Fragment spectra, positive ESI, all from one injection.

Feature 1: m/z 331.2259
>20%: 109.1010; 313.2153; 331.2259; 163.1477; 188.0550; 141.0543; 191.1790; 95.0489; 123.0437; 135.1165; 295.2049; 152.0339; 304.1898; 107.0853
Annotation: Ion formula C21H31O3+; adduct and structure open. Observed at 7.2 min.
Fragment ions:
331.2259 C21H31O3+ (precursor)
313.2153 C21H29O2+ (H2O lost)
295.2049 C21H27O+ (2 H2O lost)
191.1790 C14H23+
163.1477 C12H19+
141.0543 C7H9O3+
135.1165 C10H15+
123.0437 C7H7O2+
109.1010 C8H13+
107.0853 C8H11+
95.0489 C6H7O+

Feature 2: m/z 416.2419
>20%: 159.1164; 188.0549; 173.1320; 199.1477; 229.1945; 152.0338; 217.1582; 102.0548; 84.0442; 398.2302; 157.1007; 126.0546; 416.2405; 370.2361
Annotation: C24H34NO5+; most likely C24H33NO5 as [M+H]+. No structure assigned. Observed at 6.8 min.
Fragment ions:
416.2405 C24H34NO5+ (precursor)
398.2302 C24H32NO4+ (H2O lost)
370.2361 C23H32NO3+ (CH2O2 lost)
229.1945 C17H25+
217.1582 C15H21O+
199.1477 C15H19+
188.0549 C7H10NO5+
173.1320 C13H17+
159.1164 C12H15+
157.1007 C12H13+
152.0338 C7H6NO3+
126.0546 C6H8NO2+
102.0548 C4H8NO2+
84.0442 C4H6NO+

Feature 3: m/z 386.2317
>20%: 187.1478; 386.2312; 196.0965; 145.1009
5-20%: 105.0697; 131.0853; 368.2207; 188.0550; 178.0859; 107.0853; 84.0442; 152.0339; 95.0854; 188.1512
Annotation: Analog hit: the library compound | CC=CC=CC1C=CC2CC(C)CCC2C1(C)C(=O)c1c(O)[nH]c(C(C)O)c1O | [M+H]+ | delta -14.0157 | -CH2. Formula C23H31NO4, [M+H]+. Reads as one CH2 fewer (demethylated form or lower homolog). The link is tentative. Observed at 7.0 min.
Fragment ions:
386.2312 C23H32NO4+ (precursor)
368.2207 C23H30NO3+ (H2O lost)
196.0965 C10H14NO3+
187.1478 C14H19+
178.0859 C10H12NO2+
152.0339 C7H6NO3+
145.1009 C11H13+
131.0853 C10H11+
107.0853 C8H11+
105.0697 C8H9+
95.0854 C7H11+
84.0442 C4H6NO+

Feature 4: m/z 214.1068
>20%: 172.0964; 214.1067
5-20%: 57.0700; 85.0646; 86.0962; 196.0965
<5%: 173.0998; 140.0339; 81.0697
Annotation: Ion formula C10H16NO4+; adduct and structure open. Observed at 7.3 min.
Fragment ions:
214.1067 C10H16NO4+ (precursor)
196.0965 C10H14NO3+ (H2O lost)
172.0964 C8H14NO3+ (C2H2O lost)
140.0339 C6H6NO3+ (C4H10O lost)
86.0962 C5H12N+
85.0646 C5H9O+
57.0700 C4H9+

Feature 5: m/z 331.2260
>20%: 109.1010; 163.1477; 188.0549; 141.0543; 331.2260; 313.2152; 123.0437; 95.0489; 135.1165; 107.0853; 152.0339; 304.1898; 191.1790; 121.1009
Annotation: Ion formula C21H31O3+; adduct and structure open. Observed at 6.9 min.
Fragment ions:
331.2260 C21H31O3+ (precursor)
313.2152 C21H29O2+ (H2O lost)
191.1790 C14H23+
163.1477 C12H19+
141.0543 C7H9O3+
135.1165 C10H15+
123.0437 C7H7O2+
121.1009 C9H13+
109.1010 C8H13+
107.0853 C8H11+
95.0489 C6H7O+

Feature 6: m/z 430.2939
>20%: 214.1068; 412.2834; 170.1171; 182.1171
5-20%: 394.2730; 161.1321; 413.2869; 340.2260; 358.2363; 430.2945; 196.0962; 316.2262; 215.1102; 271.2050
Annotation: [M+H]+ of C26H39NO4; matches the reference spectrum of CCC(C)c1c(O)c(C(=O)C2C3C(C)CC(C)CC3C=CC2C2(C)OC2C)c(O)n1C. Regioisomers cannot be ruled out by MS2. Observed at 7.0 min.
Fragment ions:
430.2945 C26H40NO4+ (precursor)
412.2834 C26H38NO3+ (H2O lost)
394.2730 C26H36NO2+ (2 H2O lost)
358.2363 C22H32NO3+ (piece *C1C=CC2CC(C)CC(C)C2C1C(=O)c1c(O)c(C(C)CC)n(C)c1O)
340.2260 C22H30NO2+ (C4H10O2 lost)
316.2262 C20H30NO2+
214.1068 C10H16NO4+
196.0962 C10H14NO3+ (piece *C(=O)c1c(O)c(C(C)CC)n(C)c1O)
182.1171 C10H16NO2+
170.1171 C9H16NO2+ (piece *c1c(O)c(C(C)CC)n(C)c1O)
161.1321 C12H17+

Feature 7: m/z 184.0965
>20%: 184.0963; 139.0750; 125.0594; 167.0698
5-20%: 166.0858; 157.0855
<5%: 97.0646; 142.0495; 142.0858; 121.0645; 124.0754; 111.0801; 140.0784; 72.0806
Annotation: C9H14NO3+; most likely C9H13NO3 as [M+H]+. No structure assigned. Observed at 6.8 min.
Candidates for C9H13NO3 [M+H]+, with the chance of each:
3-Aipta, CC(=O)C1=C(O)C(C(C)C)NC1=O (15%)
other (85%)
Fragment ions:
184.0963 C9H14NO3+ (precursor)
167.0698 C9H11O3+ (NH3 lost)
166.0858 C9H12NO2+ (H2O lost)
157.0855 C8H13O3+ (HCN lost)
142.0858 C7H12NO2+ (C2H2O lost)
142.0495 C6H8NO3+ (C3H6 lost)
139.0750 C8H11O2+ (CH3NO lost)
125.0594 C7H9O2+ (C2H5NO lost)
124.0754 C7H10NO+ (C2H4O2 lost)
121.0645 C8H9O+ (CH5NO2 lost)
111.0801 C7H11O+ (C2H3NO2 lost)
97.0646 C6H9O+ (C3H5NO2 lost)
72.0806 C4H10N+

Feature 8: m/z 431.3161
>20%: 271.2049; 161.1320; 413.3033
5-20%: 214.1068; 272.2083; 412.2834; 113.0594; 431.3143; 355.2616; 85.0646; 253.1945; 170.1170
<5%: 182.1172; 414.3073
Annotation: C27H43O4+; most likely C27H42O4 as [M+H]+. No structure assigned. Observed at 7.2 min.
Fragment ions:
431.3143 C27H43O4+ (precursor)
413.3033 C27H41O3+ (H2O lost)
355.2616 C24H35O2+ (C3H8O2 lost)
271.2049 C19H27O+
253.1945 C19H25+
161.1320 C12H17+
113.0594 C6H9O2+
85.0646 C5H9O+

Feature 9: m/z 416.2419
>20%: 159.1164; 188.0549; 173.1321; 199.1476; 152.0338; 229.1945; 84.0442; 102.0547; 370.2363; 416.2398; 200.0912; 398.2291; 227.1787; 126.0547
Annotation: C24H34NO5+; most likely C24H33NO5 as [M+H]+. No structure assigned. Observed at 7.0 min.
Fragment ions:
416.2398 C24H34NO5+ (precursor)
370.2363 C23H32NO3+ (CH2O2 lost)
229.1945 C17H25+
227.1787 C17H23+
200.0912 C9H14NO4+
199.1476 C15H19+
188.0549 C7H10NO5+
173.1321 C13H17+
159.1164 C12H15+
152.0338 C7H6NO3+
126.0547 C6H8NO2+
102.0547 C4H8NO2+
84.0442 C4H6NO+

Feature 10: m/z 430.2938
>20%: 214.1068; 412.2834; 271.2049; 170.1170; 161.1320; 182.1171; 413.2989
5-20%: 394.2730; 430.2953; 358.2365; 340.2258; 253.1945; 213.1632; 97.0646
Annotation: [M+H]+ of C26H39NO4; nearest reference CCC(C)c1c(O)c(C(=O)C2C3C(C)CC(C)CC3C=CC2C2(C)OC2C)c(O)n1C, or a close isomer. Observed at 6.9 min.
Fragment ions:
430.2953 C26H40NO4+ (precursor)
412.2834 C26H38NO3+ (H2O lost)
394.2730 C26H36NO2+ (2 H2O lost)
358.2365 C22H32NO3+ (C4H8O lost)
340.2258 C22H30NO2+ (C4H10O2 lost)
214.1068 C10H16NO4+
213.1632 C16H21+
182.1171 C10H16NO2+
170.1170 C9H16NO2+
161.1320 C12H17+
97.0646 C6H9O+

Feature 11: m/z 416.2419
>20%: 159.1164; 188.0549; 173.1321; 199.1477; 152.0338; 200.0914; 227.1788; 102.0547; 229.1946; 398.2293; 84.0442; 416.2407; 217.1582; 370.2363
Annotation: C24H34NO5+; most likely C24H33NO5 as [M+H]+. No structure assigned. Observed at 7.2 min.
Fragment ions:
416.2407 C24H34NO5+ (precursor)
370.2363 C23H32NO3+ (CH2O2 lost)
229.1946 C17H25+
227.1788 C17H23+
217.1582 C15H21O+
200.0914 C9H14NO4+
199.1477 C15H19+
188.0549 C7H10NO5+
173.1321 C13H17+
159.1164 C12H15+
152.0338 C7H6NO3+
102.0547 C4H8NO2+
84.0442 C4H6NO+

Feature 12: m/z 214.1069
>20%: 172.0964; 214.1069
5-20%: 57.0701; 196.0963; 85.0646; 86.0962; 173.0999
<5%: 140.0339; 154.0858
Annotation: Ion formula C10H16NO4+; adduct and structure open. May be an in-source fragment. Observed at 6.9 min.
Fragment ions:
214.1069 C10H16NO4+ (precursor)
196.0963 C10H14NO3+ (H2O lost)
172.0964 C8H14NO3+ (C2H2O lost)
140.0339 C6H6NO3+ (C4H10O lost)
86.0962 C5H12N+
85.0646 C5H9O+
57.0701 C4H9+

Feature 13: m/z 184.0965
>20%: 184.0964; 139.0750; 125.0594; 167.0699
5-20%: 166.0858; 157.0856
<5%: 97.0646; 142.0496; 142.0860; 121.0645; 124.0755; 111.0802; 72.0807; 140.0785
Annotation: C9H14NO3+; most likely C9H13NO3 as [M+H]+. No structure assigned. Observed at 7.0 min.
Candidates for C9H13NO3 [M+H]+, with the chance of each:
3-Aipta, CC(=O)C1=C(O)C(C(C)C)NC1=O (15%)
other (85%)
Fragment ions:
184.0964 C9H14NO3+ (precursor)
167.0699 C9H11O3+ (NH3 lost)
166.0858 C9H12NO2+ (H2O lost)
157.0856 C8H13O3+ (HCN lost)
142.0860 C7H12NO2+ (C2H2O lost)
142.0496 C6H8NO3+ (C3H6 lost)
139.0750 C8H11O2+ (CH3NO lost)
125.0594 C7H9O2+ (C2H5NO lost)
124.0755 C7H10NO+ (C2H4O2 lost)
121.0645 C8H9O+ (CH5NO2 lost)
111.0802 C7H11O+ (C2H3NO2 lost)
97.0646 C6H9O+ (C3H5NO2 lost)
72.0807 C4H10N+

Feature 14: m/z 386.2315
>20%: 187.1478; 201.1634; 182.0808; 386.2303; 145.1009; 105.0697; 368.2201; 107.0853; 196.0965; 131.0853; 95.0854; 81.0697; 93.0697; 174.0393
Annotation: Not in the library, but it fragments like a known compound (CC=CC=CC1C=CC2CC(C)CCC2C1(C)C(=O)c1c(O)[nH]c(C(C)O)c1O) offset by -14.0157 = -CH2. That gives C23H31NO4 ([M+H]+). Treat the relationship as a lead only. Observed at 7.1 min.
Fragment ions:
386.2303 C23H32NO4+ (precursor)
368.2201 C23H30NO3+ (H2O lost)
201.1634 C15H21+
196.0965 C10H14NO3+
187.1478 C14H19+
182.0808 C9H12NO3+
145.1009 C11H13+
131.0853 C10H11+
107.0853 C8H11+
105.0697 C8H9+
95.0854 C7H11+
93.0697 C7H9+
81.0697 C6H9+

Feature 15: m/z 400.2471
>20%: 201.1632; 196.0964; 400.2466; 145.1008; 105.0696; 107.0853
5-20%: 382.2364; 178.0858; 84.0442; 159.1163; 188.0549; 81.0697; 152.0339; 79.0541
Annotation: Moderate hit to Altersetin, CC=CC=CC1C=CC2CC(C)CCC2C1(C)C(O)=C1C(=O)C(C(C)O)N=C1O; C24H33NO4 as [M+H]+. The formula is firmer than the structure. Could also be CC=CC=CC1C=CC2CC(C)CCC2C1(C)C(=O)c1c(O)[nH]c(C(C)O)c1O. Observed at 7.1 min.
Fragment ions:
400.2466 C24H34NO4+ (precursor)
382.2364 C24H32NO3+ (H2O lost)
201.1632 C15H21+
196.0964 C10H14NO3+
178.0858 C10H12NO2+
159.1163 C12H15+
152.0339 C7H6NO3+
145.1008 C11H13+
107.0853 C8H11+
105.0696 C8H9+
84.0442 C4H6NO+
81.0697 C6H9+
79.0541 C6H7+

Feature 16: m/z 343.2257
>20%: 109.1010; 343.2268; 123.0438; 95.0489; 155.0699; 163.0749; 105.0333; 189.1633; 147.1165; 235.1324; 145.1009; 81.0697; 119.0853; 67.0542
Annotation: Ion formula C22H31O3+; adduct and structure open. Observed at 6.9 min.
Fragment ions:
343.2268 C22H31O3+ (precursor)
235.1324 C14H19O3+
189.1633 C14H21+
163.0749 C10H11O2+
155.0699 C8H11O3+
147.1165 C11H15+
145.1009 C11H13+
123.0438 C7H7O2+
119.0853 C9H11+
109.1010 C8H13+
105.0333 C7H5O+
95.0489 C6H7O+
81.0697 C6H9+
67.0542 C5H7+

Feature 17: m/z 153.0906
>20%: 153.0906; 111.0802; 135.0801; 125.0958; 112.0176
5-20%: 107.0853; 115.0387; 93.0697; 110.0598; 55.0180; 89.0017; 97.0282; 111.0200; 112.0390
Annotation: Ion formula C9H13O2+; adduct and structure open. Observed at 7.1 min.
Fragment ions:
153.0906 C9H13O2+ (precursor)
135.0801 C9H11O+ (H2O lost)
125.0958 C8H13O+ (CO lost)
111.0802 C7H11O+ (C2H2O lost)
107.0853 C8H11+ (CH2O2 lost)
97.0282 C5H5O2+ (C4H8 lost)
93.0697 C7H9+ (C2H4O2 lost)
55.0180 C3H3O+ (C6H10O lost)

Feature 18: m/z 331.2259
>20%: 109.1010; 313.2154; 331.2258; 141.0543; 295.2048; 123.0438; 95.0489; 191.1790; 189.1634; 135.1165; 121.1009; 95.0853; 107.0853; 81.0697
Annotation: Ion formula C21H31O3+; adduct and structure open. Observed at 7.1 min.
Fragment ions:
331.2258 C21H31O3+ (precursor)
313.2154 C21H29O2+ (H2O lost)
295.2048 C21H27O+ (2 H2O lost)
191.1790 C14H23+
189.1634 C14H21+
141.0543 C7H9O3+
135.1165 C10H15+
123.0438 C7H7O2+
121.1009 C9H13+
109.1010 C8H13+
107.0853 C8H11+
95.0853 C7H11+
95.0489 C6H7O+
81.0697 C6H9+

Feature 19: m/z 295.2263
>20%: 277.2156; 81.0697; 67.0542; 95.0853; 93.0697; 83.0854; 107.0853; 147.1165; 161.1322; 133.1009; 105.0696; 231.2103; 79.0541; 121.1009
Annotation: Ion formula C18H31O3+; adduct and structure open. Observed at 7.0 min.
Fragment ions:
277.2156 C18H29O2+ (H2O lost)
231.2103 C17H27+ (CH2O2 + H2O lost)
161.1322 C12H17+
147.1165 C11H15+
133.1009 C10H13+
121.1009 C9H13+
107.0853 C8H11+
105.0696 C8H9+
95.0853 C7H11+
93.0697 C7H9+
83.0854 C6H11+
81.0697 C6H9+
79.0541 C6H7+
67.0542 C5H7+

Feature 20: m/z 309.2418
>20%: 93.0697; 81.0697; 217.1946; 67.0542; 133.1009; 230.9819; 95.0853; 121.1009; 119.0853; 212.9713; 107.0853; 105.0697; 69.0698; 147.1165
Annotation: Ion formula C19H33O3+; adduct and structure open. Observed at 7.0 min.
Fragment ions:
217.1946 C16H25+ (C3H8O3 lost)
147.1165 C11H15+
133.1009 C10H13+
121.1009 C9H13+
119.0853 C9H11+
107.0853 C8H11+
105.0697 C8H9+
95.0853 C7H11+
93.0697 C7H9+
81.0697 C6H9+
69.0698 C5H9+
67.0542 C5H7+

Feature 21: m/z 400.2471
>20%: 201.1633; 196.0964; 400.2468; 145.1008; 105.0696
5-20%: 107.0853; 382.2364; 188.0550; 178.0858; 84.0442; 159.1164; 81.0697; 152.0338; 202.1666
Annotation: Tentative: Altersetin (C24H33NO4, [M+H]+), O=C1C(=C(O)C2(C)C(C=CC=CC)C=CC3CC(C)CCC32)C(O)=NC1C(C)O, or a close isomer. Could also be CC=CC=CC1C=CC2CC(C)CCC2C1(C)C(=O)c1c(O)[nH]c(C(C)O)c1O. Observed at 6.9 min.
Fragment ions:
400.2468 C24H34NO4+ (precursor)
382.2364 C24H32NO3+ (H2O lost)
201.1633 C15H21+
196.0964 C10H14NO3+
178.0858 C10H12NO2+
159.1164 C12H15+
152.0338 C7H6NO3+
145.1008 C11H13+
107.0853 C8H11+
105.0696 C8H9+
84.0442 C4H6NO+
81.0697 C6H9+

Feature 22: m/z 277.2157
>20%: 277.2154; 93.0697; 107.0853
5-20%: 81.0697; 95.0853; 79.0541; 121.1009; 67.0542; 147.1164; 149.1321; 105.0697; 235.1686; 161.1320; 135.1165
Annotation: Ion formula C18H29O2+; adduct and structure open. Observed at 6.9 min.
Fragment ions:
277.2154 C18H29O2+ (precursor)
235.1686 C15H23O2+ (C3H6 lost)
161.1320 C12H17+
149.1321 C11H17+
147.1164 C11H15+
135.1165 C10H15+
121.1009 C9H13+
107.0853 C8H11+
105.0697 C8H9+
95.0853 C7H11+
93.0697 C7H9+
81.0697 C6H9+
79.0541 C6H7+
67.0542 C5H7+

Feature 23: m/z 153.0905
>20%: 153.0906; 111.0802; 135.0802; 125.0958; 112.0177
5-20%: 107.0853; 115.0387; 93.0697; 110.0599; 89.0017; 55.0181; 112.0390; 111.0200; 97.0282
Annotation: Ion formula C9H13O2+; adduct and structure open. Observed at 7.3 min.
Fragment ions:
153.0906 C9H13O2+ (precursor)
135.0802 C9H11O+ (H2O lost)
125.0958 C8H13O+ (CO lost)
111.0802 C7H11O+ (C2H2O lost)
107.0853 C8H11+ (CH2O2 lost)
97.0282 C5H5O2+ (C4H8 lost)
93.0697 C7H9+ (C2H4O2 lost)
55.0181 C3H3O+ (C6H10O lost)

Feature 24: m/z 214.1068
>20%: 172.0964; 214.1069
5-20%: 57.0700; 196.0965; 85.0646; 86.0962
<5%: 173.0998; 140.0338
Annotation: Ion formula C10H16NO4+; adduct and structure open. Observed at 7.1 min.
Fragment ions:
214.1069 C10H16NO4+ (precursor)
196.0965 C10H14NO3+ (H2O lost)
172.0964 C8H14NO3+ (C2H2O lost)
140.0338 C6H6NO3+ (C4H10O lost)
86.0962 C5H12N+
85.0646 C5H9O+
57.0700 C4H9+

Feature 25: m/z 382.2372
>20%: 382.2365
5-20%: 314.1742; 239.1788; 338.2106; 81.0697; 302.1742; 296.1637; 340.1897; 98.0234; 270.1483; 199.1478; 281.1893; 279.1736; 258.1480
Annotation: Ion formula C24H32NO3+; adduct and structure open. Observed at 7.2 min.
Fragment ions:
382.2365 C24H32NO3+ (precursor)
340.1897 C21H26NO3+ (C3H6 lost)
338.2106 C22H28NO2+ (C2H4O lost)
314.1742 C19H24NO3+ (C5H8 lost)
302.1742 C18H24NO3+ (C6H8 lost)
296.1637 C19H22NO2+ (C5H10O lost)
281.1893 C20H25O+
279.1736 C20H23O+
270.1483 C17H20NO2+
258.1480 C16H20NO2+
239.1788 C18H23+
199.1478 C15H19+
98.0234 C4H4NO2+
81.0697 C6H9+

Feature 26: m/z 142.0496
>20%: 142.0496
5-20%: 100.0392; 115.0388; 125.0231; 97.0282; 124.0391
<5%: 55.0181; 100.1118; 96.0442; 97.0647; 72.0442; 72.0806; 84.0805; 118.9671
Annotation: Ion formula C6H8NO3+; adduct and structure open. Observed at 7.2 min.
Fragment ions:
142.0496 C6H8NO3+ (precursor)
125.0231 C6H5O3+ (NH3 lost)
124.0391 C6H6NO2+ (H2O lost)
115.0388 C5H7O3+ (HCN lost)
100.0392 C4H6NO2+ (C2H2O lost)
97.0282 C5H5O2+ (CH3NO lost)
96.0442 C5H6NO+ (CH2O2 lost)
72.0442 C3H6NO+ (C3H2O2 lost)
55.0181 C3H3O+ (C3H5NO2 lost)

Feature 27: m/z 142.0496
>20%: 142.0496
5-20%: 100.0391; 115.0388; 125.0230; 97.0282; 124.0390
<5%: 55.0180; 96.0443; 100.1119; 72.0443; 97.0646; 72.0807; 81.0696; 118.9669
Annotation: Ion formula C6H8NO3+; adduct and structure open. Observed at 6.9 min.
Fragment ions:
142.0496 C6H8NO3+ (precursor)
125.0230 C6H5O3+ (NH3 lost)
124.0390 C6H6NO2+ (H2O lost)
115.0388 C5H7O3+ (HCN lost)
100.0391 C4H6NO2+ (C2H2O lost)
97.0282 C5H5O2+ (CH3NO lost)
96.0443 C5H6NO+ (CH2O2 lost)
72.0443 C3H6NO+ (C3H2O2 lost)
55.0180 C3H3O+ (C3H5NO2 lost)

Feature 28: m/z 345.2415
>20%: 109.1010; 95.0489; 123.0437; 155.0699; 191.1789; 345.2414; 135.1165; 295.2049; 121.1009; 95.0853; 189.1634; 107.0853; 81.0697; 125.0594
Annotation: Ion formula C22H33O3+; adduct and structure open. Observed at 7.1 min.
Fragment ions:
345.2414 C22H33O3+ (precursor)
295.2049 C21H27O+ (CH6O2 lost)
191.1789 C14H23+
189.1634 C14H21+
155.0699 C8H11O3+
135.1165 C10H15+
125.0594 C7H9O2+
123.0437 C7H7O2+
121.1009 C9H13+
109.1010 C8H13+
107.0853 C8H11+
95.0853 C7H11+
95.0489 C6H7O+
81.0697 C6H9+

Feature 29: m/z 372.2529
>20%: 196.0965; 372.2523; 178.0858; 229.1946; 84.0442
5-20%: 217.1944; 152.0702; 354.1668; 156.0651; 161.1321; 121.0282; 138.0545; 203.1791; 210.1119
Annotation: C23H34NO3+; most likely C23H33NO3 as [M+H]+. No structure assigned. Observed at 7.2 min.
Fragment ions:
372.2523 C23H34NO3+ (precursor)
229.1946 C17H25+
217.1944 C16H25+
210.1119 C11H16NO3+
203.1791 C15H23+
196.0965 C10H14NO3+
178.0858 C10H12NO2+
161.1321 C12H17+
156.0651 C7H10NO3+
152.0702 C8H10NO2+
138.0545 C7H8NO2+
121.0282 C7H5O2+
84.0442 C4H6NO+

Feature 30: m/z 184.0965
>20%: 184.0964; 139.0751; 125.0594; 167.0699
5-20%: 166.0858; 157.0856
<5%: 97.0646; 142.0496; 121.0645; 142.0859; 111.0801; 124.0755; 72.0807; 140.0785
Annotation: C9H14NO3+; most likely C9H13NO3 as [M+H]+. No structure assigned. Observed at 7.2 min.
Candidates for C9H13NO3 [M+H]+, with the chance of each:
3-Aipta, CC(=O)C1=C(O)C(C(C)C)NC1=O (15%)
other (85%)
Fragment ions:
184.0964 C9H14NO3+ (precursor)
167.0699 C9H11O3+ (NH3 lost)
166.0858 C9H12NO2+ (H2O lost)
157.0856 C8H13O3+ (HCN lost)
142.0859 C7H12NO2+ (C2H2O lost)
142.0496 C6H8NO3+ (C3H6 lost)
139.0751 C8H11O2+ (CH3NO lost)
125.0594 C7H9O2+ (C2H5NO lost)
124.0755 C7H10NO+ (C2H4O2 lost)
121.0645 C8H9O+ (CH5NO2 lost)
111.0801 C7H11O+ (C2H3NO2 lost)
97.0646 C6H9O+ (C3H5NO2 lost)
72.0807 C4H10N+

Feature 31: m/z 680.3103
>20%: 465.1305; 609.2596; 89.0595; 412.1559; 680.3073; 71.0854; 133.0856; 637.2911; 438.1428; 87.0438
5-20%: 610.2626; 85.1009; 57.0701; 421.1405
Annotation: Precursor ion composition C30H50NO16+; no structure assigned. Observed at 6.8 min.
Fragment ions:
680.3073 C30H50NO16+ (precursor)
637.2911 C28H47NO15+•
609.2596 C26H43NO15+•
438.1428 C13H28NO15+
133.0856 C6H13O3+
89.0595 C4H9O2+
87.0438 C4H7O2+
85.1009 C6H13+
71.0854 C5H11+
57.0701 C4H9+

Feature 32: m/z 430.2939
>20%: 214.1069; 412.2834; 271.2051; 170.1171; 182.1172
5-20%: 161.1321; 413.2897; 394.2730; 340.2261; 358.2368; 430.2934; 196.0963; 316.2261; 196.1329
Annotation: Level 2: C26H39NO4 | [M+H]+ | CCC(C)c1c(O)c(C(=O)C2C3C(C)CC(C)CC3C=CC2C2(C)OC2C)c(O)n1C. Observed at 7.2 min.
Fragment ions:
430.2934 C26H40NO4+ (precursor)
412.2834 C26H38NO3+ (H2O lost)
394.2730 C26H36NO2+ (2 H2O lost)
358.2368 C22H32NO3+ (piece *C1C=CC2CC(C)CC(C)C2C1C(=O)c1c(O)c(C(C)CC)n(C)c1O)
340.2261 C22H30NO2+ (C4H10O2 lost)
316.2261 C20H30NO2+
214.1069 C10H16NO4+
196.1329 C11H18NO2+
196.0963 C10H14NO3+ (piece *C(=O)c1c(O)c(C(C)CC)n(C)c1O)
182.1172 C10H16NO2+
170.1171 C9H16NO2+ (piece *c1c(O)c(C(C)CC)n(C)c1O)
161.1321 C12H17+

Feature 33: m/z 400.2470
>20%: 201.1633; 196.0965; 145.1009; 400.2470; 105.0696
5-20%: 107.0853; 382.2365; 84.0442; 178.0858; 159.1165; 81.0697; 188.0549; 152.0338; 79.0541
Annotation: Altersetin, C24H33NO4, [M+H]+, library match (level 2). SMILES CC=CC=CC1C=CC2CC(C)CCC2C1(C)C(O)=C1C(=O)C(C(C)O)N=C1O Could also be CC=CC=CC1C=CC2CC(C)CCC2C1(C)C(=O)c1c(O)[nH]c(C(C)O)c1O. Observed at 7.2 min.
Fragment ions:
400.2470 C24H34NO4+ (precursor)
382.2365 C24H32NO3+ (H2O lost)
201.1633 C15H21+
196.0965 C10H14NO3+
178.0858 C10H12NO2+
159.1165 C12H15+
152.0338 C7H6NO3+
145.1009 C11H13+
107.0853 C8H11+
105.0696 C8H9+
84.0442 C4H6NO+
81.0697 C6H9+
79.0541 C6H7+

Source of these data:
Species: Alternaria
Acquired on: Q Exactive
Material: fungal culture extract
Time: 3 weeks
Extract: ethyl acetate
Method: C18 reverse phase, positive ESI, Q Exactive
Title: Chemical and Genetic Fungal Diversity
